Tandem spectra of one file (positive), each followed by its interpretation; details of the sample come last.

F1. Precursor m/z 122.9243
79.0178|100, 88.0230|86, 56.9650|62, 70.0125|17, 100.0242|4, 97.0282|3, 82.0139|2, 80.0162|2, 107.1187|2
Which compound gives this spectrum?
No confident match or formula. RT = 54 s

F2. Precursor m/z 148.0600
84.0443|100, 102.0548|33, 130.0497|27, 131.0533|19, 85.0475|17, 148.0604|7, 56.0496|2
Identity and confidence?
Putatively glutamic acid (C5H9NO4, [M+H]+): NC(CCC(=O)O)C(=O)O. Class: Organic acids and derivatives / Carboxylic acids and derivatives. RT = 54 s.
Peak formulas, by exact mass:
- 148.0604 C5H10NO4+ (precursor)
- 130.0497 C5H8NO3+ (H2O lost)
- 102.0548 C4H8NO2+ (CH2O2 lost)
- 84.0443 C4H6NO+ (CH2O2 + H2O lost)
- 56.0496 C3H6N+ (C2H4O4 lost)

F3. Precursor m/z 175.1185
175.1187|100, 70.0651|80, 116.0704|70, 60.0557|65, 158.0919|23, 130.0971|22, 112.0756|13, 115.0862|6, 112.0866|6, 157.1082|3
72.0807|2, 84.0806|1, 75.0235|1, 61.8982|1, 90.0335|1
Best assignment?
C6H14N4O2, seen as [M+H]+. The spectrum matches Arginine, N=C(N)NCCCC(N)C(=O)O (MSI level 2). Isomers are not excluded. (Organic acids and derivatives > Carboxylic acids and derivatives). RT = 55 s.
Peak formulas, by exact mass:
- 175.1187 C6H15N4O2+ (precursor)
- 158.0919 C6H12N3O2+ (NH3 lost)
- 157.1082 C6H13N4O+ (H2O lost)
- 130.0971 C5H12N3O+ (CH3NO lost)
- 116.0704 C5H10NO2+ from *CCCC(N)C(=O)O
- 115.0862 C5H11N2O+ (CH4N2O lost)
- 112.0866 C5H10N3+ (CH5NO2 lost)
- 72.0807 C4H10N+ (C2H5N3O2 lost)
- 70.0651 C4H8N+ (C2H7N3O2 lost)

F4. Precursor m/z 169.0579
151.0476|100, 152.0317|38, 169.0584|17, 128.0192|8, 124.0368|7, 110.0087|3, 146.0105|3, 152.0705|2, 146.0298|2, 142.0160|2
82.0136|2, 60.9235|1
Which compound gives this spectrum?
Best structure, with high confidence: Glutamine, NC(=O)CCC(N)C(=O)O (C5H10N2O3, [M+Na]+). Class: Carboxylic acids and derivatives. RT = 55 s.
Peak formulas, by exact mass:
- 169.0584 C5H10N2NaO3+ (precursor)
- 152.0317 C5H7NNaO3+ (NH3 lost)
- 151.0476 C5H8N2NaO2+ (H2O lost)
- 124.0368 C4H7NNaO2+ (CH3NO lost)
Candidates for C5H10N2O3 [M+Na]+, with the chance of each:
- Glutamine, NC(=O)CCC(N)C(=O)O 0.93
- something else 0.07

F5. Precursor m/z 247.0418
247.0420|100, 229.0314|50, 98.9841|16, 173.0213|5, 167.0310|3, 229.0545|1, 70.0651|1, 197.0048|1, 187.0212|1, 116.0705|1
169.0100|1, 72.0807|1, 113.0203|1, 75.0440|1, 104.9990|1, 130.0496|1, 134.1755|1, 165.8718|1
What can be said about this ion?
C7H12NaO8+; most likely C7H12O8 as [M+Na]+. No structure assigned. RT = 56 s.
Peak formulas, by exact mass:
- 247.0420 C7H12NaO8+ (precursor)
- 229.0314 C7H10NaO7+ (H2O lost)
- 167.0310 C6H8NaO4+ (CH4O4 lost)
Candidates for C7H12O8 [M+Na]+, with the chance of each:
- 2,3,4,5,6-pentahydroxy-7-oxoheptanoic acid, O=CC(O)C(O)C(O)C(O)C(O)C(=O)O 0.08
- 2,3-dihydroxy-3-(3,4,5-trihydroxyoxolan-2-yl)propanoic acid, O=C(O)C(O)C(O)C1OC(O)C(O)C1O 0.07
- 2,3,4,5-tetrahydroxyheptanedioic acid, O=C(O)CC(O)C(O)C(O)C(O)C(=O)O 0.04
- something else 0.81

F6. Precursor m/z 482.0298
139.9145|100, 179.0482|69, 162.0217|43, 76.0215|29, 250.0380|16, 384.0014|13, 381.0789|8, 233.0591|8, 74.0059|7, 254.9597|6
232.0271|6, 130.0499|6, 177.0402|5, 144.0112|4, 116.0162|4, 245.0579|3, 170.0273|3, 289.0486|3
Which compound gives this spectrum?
No annotation. RT = 56 s

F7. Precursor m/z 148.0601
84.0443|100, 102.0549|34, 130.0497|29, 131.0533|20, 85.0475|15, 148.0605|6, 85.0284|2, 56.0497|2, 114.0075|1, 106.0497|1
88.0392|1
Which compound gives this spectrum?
glutamic acid, C5H9NO4, [M+H]+, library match (level 2). SMILES C(N)(CCC(=O)O)C(=O)O. Belongs to Carboxylic acids and derivatives. RT = 57 s.
Peak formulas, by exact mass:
- 148.0605 C5H10NO4+ (precursor)
- 130.0497 C5H8NO3+ (H2O lost)
- 102.0549 C4H8NO2+ (CH2O2 lost)
- 85.0284 C4H5O2+ (CH5NO2 lost)
- 84.0443 C4H6NO+ (CH2O2 + H2O lost)
- 56.0497 C3H6N+ (C2H4O4 lost)

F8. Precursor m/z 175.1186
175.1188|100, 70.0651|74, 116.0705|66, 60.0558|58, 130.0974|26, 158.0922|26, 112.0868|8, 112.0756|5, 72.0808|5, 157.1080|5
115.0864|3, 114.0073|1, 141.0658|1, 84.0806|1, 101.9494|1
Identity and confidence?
Neutral formula C6H14N4O2 ([M+H]+); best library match Arginine, SMILES N=C(N)NCCCC(N)C(=O)O. Compound class: Organic acids and derivatives > Carboxylic acids and derivatives. RT = 58 s.
Peak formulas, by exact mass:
- 175.1188 C6H15N4O2+ (precursor)
- 158.0922 C6H12N3O2+ (NH3 lost)
- 157.1080 C6H13N4O+ (H2O lost)
- 130.0974 C5H12N3O+ (CH3NO lost)
- 116.0705 C5H10NO2+ from *CCCC(N)C(=O)O
- 115.0864 C5H11N2O+ (CH4N2O lost)
- 112.0868 C5H10N3+ (CH5NO2 lost)
- 72.0808 C4H10N+ (C2H5N3O2 lost)
- 70.0651 C4H8N+ (C2H7N3O2 lost)

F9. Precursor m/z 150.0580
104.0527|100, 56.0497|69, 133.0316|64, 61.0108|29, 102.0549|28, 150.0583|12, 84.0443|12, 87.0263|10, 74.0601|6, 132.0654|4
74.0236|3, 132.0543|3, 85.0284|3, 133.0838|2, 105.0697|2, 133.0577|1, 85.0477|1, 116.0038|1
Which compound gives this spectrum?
Neutral formula C5H11NO2S ([M+H]+); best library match Methionine, SMILES CSCCC(N)C(=O)O. Belongs to Carboxylic acids and derivatives. RT = 58 s.
Peak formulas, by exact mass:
- 150.0583 C5H12NO2S+ (precursor)
- 133.0316 C5H9O2S+ (NH3 lost)
- 104.0527 C4H10NS+ (CH2O2 lost)
- 102.0549 C4H8NO2+ (CH4S lost)
- 87.0263 C4H7S+ (CH5NO2 lost)
- 85.0284 C4H5O2+ (CH7NS lost)
- 84.0443 C4H6NO+ (CH6OS lost)
- 74.0601 C3H8NO+ (C2H4OS lost)
- 74.0236 C2H4NO2+ (C3H8S lost)
- 61.0108 C2H5S+ (C3H7NO2 lost)
- 56.0497 C3H6N+ (C2H6O2S lost)

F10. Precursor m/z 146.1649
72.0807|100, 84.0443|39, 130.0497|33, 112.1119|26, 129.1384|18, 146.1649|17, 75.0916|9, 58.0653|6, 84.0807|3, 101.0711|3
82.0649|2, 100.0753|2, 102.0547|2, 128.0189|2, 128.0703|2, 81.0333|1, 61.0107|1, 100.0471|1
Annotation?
Best structure, with high confidence: spermidine, NCCCCNCCCN (C7H19N3, [M+H]+). Class: Organonitrogen compounds. RT = 58 s.
Peak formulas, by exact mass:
- 146.1649 C7H20N3+ (precursor)
- 129.1384 C7H17N2+ (NH3 lost)
- 75.0916 C3H11N2+ (C4H9N lost)
- 72.0807 C4H10N+ from *CCCCN
- 58.0653 C3H8N+ (C4H12N2 lost)
Candidates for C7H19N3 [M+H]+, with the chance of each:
- spermidine, NCCCCNCCCN 0.91
- something else 0.09

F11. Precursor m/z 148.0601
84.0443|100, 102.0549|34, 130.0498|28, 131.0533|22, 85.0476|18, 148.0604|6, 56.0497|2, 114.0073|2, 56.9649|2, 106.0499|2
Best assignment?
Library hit: glutamic acid; C5H9NO4; [M+H]+; NC(CCC(=O)O)C(=O)O. Class: Organic acids and derivatives / Carboxylic acids and derivatives. RT = 60 s.
Peak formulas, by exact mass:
- 148.0604 C5H10NO4+ (precursor)
- 130.0498 C5H8NO3+ (H2O lost)
- 102.0549 C4H8NO2+ (CH2O2 lost)
- 84.0443 C4H6NO+ (CH2O2 + H2O lost)
- 56.0497 C3H6N+ (C2H4O4 lost)

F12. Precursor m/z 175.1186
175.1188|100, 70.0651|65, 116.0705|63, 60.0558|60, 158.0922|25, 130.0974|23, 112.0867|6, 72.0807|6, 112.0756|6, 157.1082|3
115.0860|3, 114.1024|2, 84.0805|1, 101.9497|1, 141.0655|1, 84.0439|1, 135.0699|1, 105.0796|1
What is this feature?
[M+H]+, C6H14N4O2, C(=N)(N)NCCCC(N)C(=O)O, Arginine [level 2] A positional isomer or stereoisomer could give the same spectrum. Compound class: Organic acids and derivatives / Carboxylic acids and derivatives. RT = 60 s.
Peak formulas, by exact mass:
- 175.1188 C6H15N4O2+ (precursor)
- 158.0922 C6H12N3O2+ (NH3 lost)
- 157.1082 C6H13N4O+ (H2O lost)
- 130.0974 C5H12N3O+ (CH3NO lost)
- 116.0705 C5H10NO2+ from *CCCC(N)C(=O)O
- 115.0860 C5H11N2O+ (CH4N2O lost)
- 114.1024 C5H12N3+ (CH3NO2 lost)
- 112.0867 C5H10N3+ (CH5NO2 lost)
- 72.0807 C4H10N+ (C2H5N3O2 lost)
- 70.0651 C4H8N+ (C2H7N3O2 lost)

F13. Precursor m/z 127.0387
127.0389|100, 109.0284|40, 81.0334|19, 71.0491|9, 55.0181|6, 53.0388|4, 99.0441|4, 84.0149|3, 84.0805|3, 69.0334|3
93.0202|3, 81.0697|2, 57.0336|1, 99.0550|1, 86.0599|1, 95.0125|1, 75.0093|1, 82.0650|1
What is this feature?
Ion formula C6H7O3+; adduct and structure open. RT = 61 s.
Peak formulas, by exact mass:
- 127.0389 C6H7O3+ (precursor)
- 109.0284 C6H5O2+ (H2O lost)
- 99.0441 C5H7O2+ (CO lost)
- 81.0334 C5H5O+ (CH2O2 lost)
- 71.0491 C4H7O+ (C2O2 lost)
- 69.0334 C4H5O+ (C2H2O2 lost)
- 55.0181 C3H3O+ (C3H4O2 lost)
- 53.0388 C4H5+ (C2H2O3 lost)

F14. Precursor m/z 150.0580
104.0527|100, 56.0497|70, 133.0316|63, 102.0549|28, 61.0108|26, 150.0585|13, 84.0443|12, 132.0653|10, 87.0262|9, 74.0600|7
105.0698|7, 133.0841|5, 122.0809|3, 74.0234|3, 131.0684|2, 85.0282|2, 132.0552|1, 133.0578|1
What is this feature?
Putatively Methionine (C5H11NO2S, [M+H]+): C(CSC)C(N)C(=O)O. Compound class: Carboxylic acids and derivatives. RT = 62 s.
Peak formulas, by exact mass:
- 150.0585 C5H12NO2S+ (precursor)
- 133.0316 C5H9O2S+ (NH3 lost)
- 104.0527 C4H10NS+ (CH2O2 lost)
- 102.0549 C4H8NO2+ (CH4S lost)
- 87.0262 C4H7S+ (CH5NO2 lost)
- 85.0282 C4H5O2+ (CH7NS lost)
- 84.0443 C4H6NO+ (CH6OS lost)
- 74.0600 C3H8NO+ (C2H4OS lost)
- 74.0234 C2H4NO2+ (C3H8S lost)
- 61.0108 C2H5S+ (C3H7NO2 lost)
- 56.0497 C3H6N+ (C2H6O2S lost)

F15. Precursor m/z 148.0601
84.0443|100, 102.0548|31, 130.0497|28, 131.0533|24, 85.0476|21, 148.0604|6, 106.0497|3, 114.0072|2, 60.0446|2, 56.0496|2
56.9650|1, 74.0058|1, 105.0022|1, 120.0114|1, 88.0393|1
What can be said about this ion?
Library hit: glutamic acid; C5H9NO4; [M+H]+; NC(CCC(=O)O)C(=O)O. (Organic acids and derivatives > Carboxylic acids and derivatives). RT = 63 s.
Peak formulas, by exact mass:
- 148.0604 C5H10NO4+ (precursor)
- 130.0497 C5H8NO3+ (H2O lost)
- 102.0548 C4H8NO2+ (CH2O2 lost)
- 84.0443 C4H6NO+ (CH2O2 + H2O lost)
- 56.0496 C3H6N+ (C2H4O4 lost)

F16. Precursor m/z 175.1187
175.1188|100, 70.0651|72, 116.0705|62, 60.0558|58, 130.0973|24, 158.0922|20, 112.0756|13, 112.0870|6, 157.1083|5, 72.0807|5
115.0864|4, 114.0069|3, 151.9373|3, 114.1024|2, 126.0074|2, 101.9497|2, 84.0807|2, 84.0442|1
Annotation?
Putatively Arginine (C6H14N4O2, [M+H]+): N=C(N)NCCCC(N)C(=O)O Stereochemistry is not determined. Belongs to Organic acids and derivatives > Carboxylic acids and derivatives. RT = 63 s.
Peak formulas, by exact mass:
- 175.1188 C6H15N4O2+ (precursor)
- 158.0922 C6H12N3O2+ (NH3 lost)
- 157.1083 C6H13N4O+ (H2O lost)
- 130.0973 C5H12N3O+ (CH3NO lost)
- 116.0705 C5H10NO2+ from *CCCC(N)C(=O)O
- 115.0864 C5H11N2O+ (CH4N2O lost)
- 114.1024 C5H12N3+ (CH3NO2 lost)
- 112.0870 C5H10N3+ (CH5NO2 lost)
- 72.0807 C4H10N+ (C2H5N3O2 lost)
- 70.0651 C4H8N+ (C2H7N3O2 lost)

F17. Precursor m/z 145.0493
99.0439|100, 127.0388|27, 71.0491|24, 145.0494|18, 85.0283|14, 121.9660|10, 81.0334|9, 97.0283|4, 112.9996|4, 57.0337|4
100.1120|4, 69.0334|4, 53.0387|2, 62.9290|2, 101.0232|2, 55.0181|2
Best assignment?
Ion formula C6H9O4+; adduct and structure open. RT = 63 s.
Peak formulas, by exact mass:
- 145.0494 C6H9O4+ (precursor)
- 127.0388 C6H7O3+ (H2O lost)
- 99.0439 C5H7O2+ (CH2O2 lost)
- 97.0283 C5H5O2+ (CH4O2 lost)
- 85.0283 C4H5O2+ (C2H4O2 lost)
- 81.0334 C5H5O+ (CH2O2 + H2O lost)
- 71.0491 C4H7O+ (C2H2O3 lost)

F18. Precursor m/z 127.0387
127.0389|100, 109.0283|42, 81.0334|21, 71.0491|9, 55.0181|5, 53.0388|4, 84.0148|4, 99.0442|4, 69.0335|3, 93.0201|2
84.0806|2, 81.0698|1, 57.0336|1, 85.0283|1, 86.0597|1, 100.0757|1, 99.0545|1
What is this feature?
Ion formula C6H7O3+; adduct and structure open. RT = 64 s.
Peak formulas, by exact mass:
- 127.0389 C6H7O3+ (precursor)
- 109.0283 C6H5O2+ (H2O lost)
- 99.0442 C5H7O2+ (CO lost)
- 81.0334 C5H5O+ (CH2O2 lost)
- 71.0491 C4H7O+ (C2O2 lost)
- 69.0335 C4H5O+ (C2H2O2 lost)
- 55.0181 C3H3O+ (C3H4O2 lost)
- 53.0388 C4H5+ (C2H2O3 lost)

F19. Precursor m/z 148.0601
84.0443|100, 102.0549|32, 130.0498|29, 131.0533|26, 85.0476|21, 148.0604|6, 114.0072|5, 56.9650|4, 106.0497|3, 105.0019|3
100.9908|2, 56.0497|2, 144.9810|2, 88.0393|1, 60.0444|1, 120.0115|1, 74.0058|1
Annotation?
Putatively glutamic acid (C5H9NO4, [M+H]+): NC(CCC(=O)O)C(=O)O. Compound class: Organic acids and derivatives / Carboxylic acids and derivatives. RT = 66 s.
Peak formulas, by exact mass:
- 148.0604 C5H10NO4+ (precursor)
- 130.0498 C5H8NO3+ (H2O lost)
- 102.0549 C4H8NO2+ (CH2O2 lost)
- 84.0443 C4H6NO+ (CH2O2 + H2O lost)
- 56.0497 C3H6N+ (C2H4O4 lost)

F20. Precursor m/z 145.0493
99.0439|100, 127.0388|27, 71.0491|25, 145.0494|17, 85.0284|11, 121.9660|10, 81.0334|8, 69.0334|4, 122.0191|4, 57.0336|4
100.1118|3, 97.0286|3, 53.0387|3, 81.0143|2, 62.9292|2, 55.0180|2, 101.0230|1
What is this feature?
Ion formula C6H9O4+; adduct and structure open. RT = 67 s.
Peak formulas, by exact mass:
- 145.0494 C6H9O4+ (precursor)
- 127.0388 C6H7O3+ (H2O lost)
- 99.0439 C5H7O2+ (CH2O2 lost)
- 85.0284 C4H5O2+ (C2H4O2 lost)
- 81.0334 C5H5O+ (CH2O2 + H2O lost)
- 71.0491 C4H7O+ (C2H2O3 lost)
- 69.0334 C4H5O+ (C2H4O3 lost)

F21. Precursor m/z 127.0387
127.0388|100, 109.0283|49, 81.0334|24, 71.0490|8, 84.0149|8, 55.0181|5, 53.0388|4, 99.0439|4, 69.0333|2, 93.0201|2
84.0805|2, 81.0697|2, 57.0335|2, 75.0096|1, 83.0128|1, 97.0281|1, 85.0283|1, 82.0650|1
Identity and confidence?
Ion formula C6H7O3+; adduct and structure open. RT = 67 s.
Peak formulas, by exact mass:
- 127.0388 C6H7O3+ (precursor)
- 109.0283 C6H5O2+ (H2O lost)
- 99.0439 C5H7O2+ (CO lost)
- 81.0334 C5H5O+ (CH2O2 lost)
- 71.0490 C4H7O+ (C2O2 lost)
- 69.0333 C4H5O+ (C2H2O2 lost)
- 55.0181 C3H3O+ (C3H4O2 lost)
- 53.0388 C4H5+ (C2H2O3 lost)

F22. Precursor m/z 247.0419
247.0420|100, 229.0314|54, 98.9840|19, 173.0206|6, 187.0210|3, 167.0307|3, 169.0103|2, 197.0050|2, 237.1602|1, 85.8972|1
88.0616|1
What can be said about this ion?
C7H12NaO8+; most likely C7H12O8 as [M+Na]+. No structure assigned. RT = 68 s.
Peak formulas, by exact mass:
- 247.0420 C7H12NaO8+ (precursor)
- 229.0314 C7H10NaO7+ (H2O lost)
- 187.0210 C5H8NaO6+ (C2H4O2 lost)
- 167.0307 C6H8NaO4+ (CH4O4 lost)
Candidates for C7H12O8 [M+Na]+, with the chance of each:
- 2,3,4,5,6-pentahydroxy-7-oxoheptanoic acid, O=CC(O)C(O)C(O)C(O)C(O)C(=O)O 0.08
- 2,3-dihydroxy-3-(3,4,5-trihydroxyoxolan-2-yl)propanoic acid, O=C(O)C(O)C(O)C1OC(O)C(O)C1O 0.07
- 2,3,4,5-tetrahydroxyheptanedioic acid, O=C(O)CC(O)C(O)C(O)C(O)C(=O)O 0.04
- something else 0.81

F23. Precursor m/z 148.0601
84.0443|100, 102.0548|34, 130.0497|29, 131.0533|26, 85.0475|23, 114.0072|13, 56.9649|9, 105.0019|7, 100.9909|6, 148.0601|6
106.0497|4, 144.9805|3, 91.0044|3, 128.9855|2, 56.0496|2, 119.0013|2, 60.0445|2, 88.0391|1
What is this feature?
Best structure, with high confidence: glutamic acid, NC(CCC(=O)O)C(=O)O (C5H9NO4, [M+H]+). Class: Carboxylic acids and derivatives. RT = 69 s.
Peak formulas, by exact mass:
- 148.0601 C5H10NO4+ (precursor)
- 130.0497 C5H8NO3+ (H2O lost)
- 106.0497 C3H8NO3+ (C2H2O lost)
- 102.0548 C4H8NO2+ (CH2O2 lost)
- 84.0443 C4H6NO+ (CH2O2 + H2O lost)
Candidates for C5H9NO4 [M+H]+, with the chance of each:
- glutamic acid, NC(CCC(=O)O)C(=O)O 0.95
- something else 0.05

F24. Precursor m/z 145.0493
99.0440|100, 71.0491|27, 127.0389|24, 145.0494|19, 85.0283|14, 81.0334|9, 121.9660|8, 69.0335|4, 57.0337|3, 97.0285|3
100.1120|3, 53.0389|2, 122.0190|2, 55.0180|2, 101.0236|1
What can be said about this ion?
Ion formula C6H9O4+; adduct and structure open. RT = 70 s.
Peak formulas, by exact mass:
- 145.0494 C6H9O4+ (precursor)
- 127.0389 C6H7O3+ (H2O lost)
- 99.0440 C5H7O2+ (CH2O2 lost)
- 85.0283 C4H5O2+ (C2H4O2 lost)
- 81.0334 C5H5O+ (CH2O2 + H2O lost)
- 71.0491 C4H7O+ (C2H2O3 lost)

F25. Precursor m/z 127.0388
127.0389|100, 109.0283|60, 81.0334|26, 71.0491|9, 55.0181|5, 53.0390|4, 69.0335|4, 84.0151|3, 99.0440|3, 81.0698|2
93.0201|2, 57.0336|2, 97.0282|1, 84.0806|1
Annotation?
Ion formula C6H7O3+; adduct and structure open. RT = 70 s.
Peak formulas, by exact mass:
- 127.0389 C6H7O3+ (precursor)
- 109.0283 C6H5O2+ (H2O lost)
- 99.0440 C5H7O2+ (CO lost)
- 81.0334 C5H5O+ (CH2O2 lost)
- 71.0491 C4H7O+ (C2O2 lost)
- 69.0335 C4H5O+ (C2H2O2 lost)
- 55.0181 C3H3O+ (C3H4O2 lost)
- 53.0390 C4H5+ (C2H2O3 lost)

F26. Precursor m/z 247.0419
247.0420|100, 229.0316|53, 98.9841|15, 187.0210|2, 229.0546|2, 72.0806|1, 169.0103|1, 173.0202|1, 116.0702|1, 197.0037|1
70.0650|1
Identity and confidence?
C7H12NaO8+; most likely C7H12O8 as [M+Na]+. No structure assigned. RT = 71 s.
Peak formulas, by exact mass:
- 247.0420 C7H12NaO8+ (precursor)
- 229.0316 C7H10NaO7+ (H2O lost)
- 187.0210 C5H8NaO6+ (C2H4O2 lost)
Candidates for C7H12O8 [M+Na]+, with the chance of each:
- 2,3,4,5,6-pentahydroxy-7-oxoheptanoic acid, O=CC(O)C(O)C(O)C(O)C(O)C(=O)O 0.08
- 2,3-dihydroxy-3-(3,4,5-trihydroxyoxolan-2-yl)propanoic acid, O=C(O)C(O)C(O)C1OC(O)C(O)C1O 0.07
- 2,3,4,5-tetrahydroxyheptanedioic acid, O=C(O)CC(O)C(O)C(O)C(O)C(=O)O 0.04
- something else 0.81

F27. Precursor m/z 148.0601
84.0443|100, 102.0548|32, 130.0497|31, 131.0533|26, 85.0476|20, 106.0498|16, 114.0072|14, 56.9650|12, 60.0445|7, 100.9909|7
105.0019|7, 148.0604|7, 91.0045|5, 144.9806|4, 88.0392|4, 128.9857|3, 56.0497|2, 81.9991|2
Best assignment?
Best structure, with high confidence: glutamic acid, NC(CCC(=O)O)C(=O)O (C5H9NO4, [M+H]+). Class: Carboxylic acids and derivatives. RT = 72 s.
Peak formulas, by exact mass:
- 148.0604 C5H10NO4+ (precursor)
- 130.0497 C5H8NO3+ (H2O lost)
- 106.0498 C3H8NO3+ (C2H2O lost)
- 102.0548 C4H8NO2+ (CH2O2 lost)
- 84.0443 C4H6NO+ (CH2O2 + H2O lost)
- 60.0445 C2H6NO+ (C3H4O3 lost)
Candidates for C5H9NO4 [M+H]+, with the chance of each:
- glutamic acid, NC(CCC(=O)O)C(=O)O 0.95
- something else 0.05

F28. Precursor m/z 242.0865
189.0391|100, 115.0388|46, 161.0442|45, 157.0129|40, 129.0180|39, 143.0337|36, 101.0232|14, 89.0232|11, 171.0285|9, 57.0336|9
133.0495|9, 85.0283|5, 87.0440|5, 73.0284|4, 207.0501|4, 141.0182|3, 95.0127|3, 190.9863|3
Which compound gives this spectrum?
C7H16NO8+; most likely C7H12O8 as [M+NH4]+. No structure assigned. RT = 72 s.
Peak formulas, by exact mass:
- 189.0391 C7H9O6+ (2 H2O + NH3 lost)
- 171.0285 C7H7O5+ (H9NO3 lost)
- 161.0442 C6H9O5+ (CH7NO3 lost)
- 157.0129 C6H5O5+ (CH11NO3 lost)
- 143.0337 C6H7O4+ (CH9NO4 lost)
- 133.0495 C5H9O4+ (C2H7NO4 lost)
- 129.0180 C5H5O4+ (C2H11NO4 lost)
- 115.0388 C5H7O3+ (C2H9NO5 lost)
- 101.0232 C4H5O3+ (C3H11NO5 lost)
- 89.0232 C3H5O3+ (C4H11NO5 lost)
- 87.0440 C4H7O2+ (C3H9NO6 lost)
- 85.0283 C4H5O2+ (C3H11NO6 lost)
- 73.0284 C3H5O2+ (C4H11NO6 lost)
- 57.0336 C3H5O+ (C4H11NO7 lost)
Candidates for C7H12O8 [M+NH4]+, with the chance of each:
- 2,3,5-trihydroxy-4-methoxyhexanedioic acid, COC(C(O)C(=O)O)C(O)C(O)C(=O)O 0.07
- 3,4,5,6-tetrahydroxy-4-methoxyoxane-2-carboxylic acid, COC1(O)C(O)C(O)OC(C(=O)O)C1O 0.04
- 3,4,5,6-tetrahydroxy-3-methoxyoxane-2-carboxylic acid, COC1(O)C(C(=O)O)OC(O)C(O)C1O 0.04
- 2,3,4-trihydroxy-5-methoxyhexanedioic acid, COC(C(=O)O)C(O)C(O)C(O)C(=O)O (in silico) 0.03
- something else 0.82

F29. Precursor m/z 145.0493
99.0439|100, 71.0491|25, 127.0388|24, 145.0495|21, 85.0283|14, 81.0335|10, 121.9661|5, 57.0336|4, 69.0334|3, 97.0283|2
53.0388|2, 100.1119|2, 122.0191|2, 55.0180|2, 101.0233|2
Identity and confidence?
Ion formula C6H9O4+; adduct and structure open. RT = 73 s.
Peak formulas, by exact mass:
- 145.0495 C6H9O4+ (precursor)
- 127.0388 C6H7O3+ (H2O lost)
- 99.0439 C5H7O2+ (CH2O2 lost)
- 85.0283 C4H5O2+ (C2H4O2 lost)
- 81.0335 C5H5O+ (CH2O2 + H2O lost)
- 71.0491 C4H7O+ (C2H2O3 lost)
- 57.0336 C3H5O+ (C3H4O3 lost)

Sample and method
Species: Nicotiana benthamiana
Acquired on: Q Exactive
Study design: Kavalactone biosynthetic enzymes from Piper methysticum were transiently expressed in Nicotiana benthamiana leaves by agrobacterium infiltration, singly and in combination. Some plants were also injected with isotopically labeled cinnamic acid-d6 to trace the pathway.
Preparation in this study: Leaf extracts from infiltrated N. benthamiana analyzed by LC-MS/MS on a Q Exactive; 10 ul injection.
Treatment: no labeled substrate
Genotype: wild type, uninfiltrated
Material: leaf
Title: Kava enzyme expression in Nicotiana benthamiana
